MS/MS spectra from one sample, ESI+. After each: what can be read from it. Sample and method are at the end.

Scan(id="S1", charge_state="1+", precursor_mz=292.1912, masses=np.array([292.191,274.180,274.148,274.111,91.054,200.128,246.147,246.110,144.102,232.095,204.102]), heights=np.array([1000,438,27,25,18,13,12,12,11,10,9]), ann=["C17H26NO3+ (precursor)","C17H24NO2+ (H2O lost)","","","C7H7+","","","","","",""])
ID: C17H26NO3+; most likely C17H25NO3 as [M+H]+. No structure assigned. Retention 4.2 min.

Scan(id="S2", charge_state="1+", precursor_mz=272.1497, masses=np.array([222.113,240.123,165.091,159.149,176.107,138.055,193.086,185.092,126.055,272.147,133.065,204.102,162.091,114.055]), heights=np.array([1000,790,213,128,89,79,79,77,60,58,56,48,44,39]), ann=["C12H16NO3+ (CH6O2 lost)","C12H18NO4+ (CH4O lost)","C10H13O2+","","C11H14NO+ (C2H8O4 lost)","C7H8NO2+","C11H13O3+ (C2H9NO2 lost)","","C6H8NO2+","C13H22NO5+ (precursor)","C9H9O+","C12H14NO2+ (CH8O3 lost)","C10H12NO+",""])
ID: The ion is C13H22NO5+. Retention 4.2 min.

Scan(id="S3", charge_state="1+", precursor_mz=236.1285, masses=np.array([204.102,236.127,176.107,147.068,218.081,190.086,218.119]), heights=np.array([1000,201,89,35,32,25,20]), ann=["C12H14NO2+ (CH4O lost)","C13H18NO3+ (precursor)","C11H14NO+ (C2H4O2 lost)","","","",""])
ID: C13H18NO3+; most likely C13H17NO3 as [M+H]+. No structure assigned. Retention 4.2 min.

Scan(id="S4", charge_state="1+", precursor_mz=305.1501, masses=np.array([305.150,287.139,259.144,217.099,213.140]), heights=np.array([1000,537,37,15,13]), ann=["C16H21N2O4+ (precursor)","C16H19N2O3+ (H2O lost)","C15H19N2O2+ (CH2O2 lost)","",""])
ID: The ion is C16H21N2O4+. Retention 4.2 min.
Chance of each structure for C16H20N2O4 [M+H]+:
- 0.09 CC1CC2OC(=O)C3(CCN=N3)C2C(O)C2(C)C(=O)C=CC12
- 0.05 CCC1C(=O)NC(C=C2NC(=O)C(CCC(=O)O)=C2C)=C1C
- 0.04 CCC1=C(C=C2NC(=O)C(CCC(=O)O)=C2C)NC(=O)C1C
- 0.82 none of these

Scan(id="S5", charge_state="1+", precursor_mz=319.1292, masses=np.array([319.128,301.118,273.124,259.108,301.154,231.115,287.139,228.102,256.097,302.102,277.118,275.139,291.134,255.111]), heights=np.array([1000,554,332,234,179,107,95,70,68,67,64,56,49,46]), ann=["C16H19N2O5+ (precursor)","C16H17N2O4+ (H2O lost)","C15H17N2O3+ (CH2O2 lost)","C14H15N2O3+ (C2H4O2 lost)","","","","C14H14NO2+ (C2H5NO3 lost)","C15H14NO3+ (CH5NO2 lost)","C16H16NO5+ (NH3 lost)","C14H17N2O4+ (C2H2O lost)","C15H19N2O3+ (CO2 lost)","C15H19N2O4+ (CO lost)",""])
ID: Tentative composition C16H19N2O5+. Retention 4.2 min.

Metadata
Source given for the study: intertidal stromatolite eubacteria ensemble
Mass spectrometer: Q Exactive
Preparation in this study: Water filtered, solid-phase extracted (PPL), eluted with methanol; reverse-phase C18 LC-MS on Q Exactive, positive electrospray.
Sample: setting: stromatolite barrage pool; method: C18 reverse phase, positive ESI, Q Exactive; site: S8; extract: methanol (100%); material: pool water (dissolved organic matter)
Project: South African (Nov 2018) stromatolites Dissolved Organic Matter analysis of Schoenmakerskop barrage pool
